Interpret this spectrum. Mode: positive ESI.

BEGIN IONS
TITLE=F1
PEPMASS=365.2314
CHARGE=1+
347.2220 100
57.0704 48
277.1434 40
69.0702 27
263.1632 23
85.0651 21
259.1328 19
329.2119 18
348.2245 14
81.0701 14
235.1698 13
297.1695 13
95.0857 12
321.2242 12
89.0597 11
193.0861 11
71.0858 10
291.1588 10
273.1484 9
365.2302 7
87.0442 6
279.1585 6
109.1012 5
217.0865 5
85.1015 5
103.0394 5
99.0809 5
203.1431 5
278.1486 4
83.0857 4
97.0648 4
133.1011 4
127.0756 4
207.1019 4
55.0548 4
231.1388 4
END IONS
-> Ion formula C21H33O5+; adduct and structure open. Eluted at 5.5 min.
Fragment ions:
  m/z 57.0704 C4H9+
  m/z 69.0702 C5H9+
  m/z 71.0858 C5H11+
  m/z 81.0701 C6H9+
  m/z 83.0857 C6H11+
  m/z 85.0651 C5H9O+
  m/z 85.1015 C6H13+
  m/z 87.0442 C4H7O2+
  m/z 95.0857 C7H11+
  m/z 97.0648 C6H9O+
  m/z 99.0809 C6H11O+
  m/z 103.0394 C4H7O3+
  m/z 109.1012 C8H13+
  m/z 127.0756 C7H11O2+
  m/z 133.1011 C10H13+
  m/z 193.0861 C11H13O3+
  m/z 203.1431 C14H19O+
  m/z 235.1698 C15H23O2+
  m/z 263.1632 C16H23O3+
  m/z 277.1434 C16H21O4+
  m/z 279.1585 C16H23O4+
  m/z 291.1588 C17H23O4+
  m/z 297.1695 C16H25O5+
  m/z 329.2119 C21H29O3+
  m/z 347.2220 C21H31O4+
  m/z 365.2302 C21H33O5+ (precursor)

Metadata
Organism: Homo sapiens
MS platform: Q Exactive
Run details: clinical group: healthy; extract: methanol; method: C18 positive ESI, Q Exactive; material: urine
Title: Amerindians UrbanizationGradient
Accession: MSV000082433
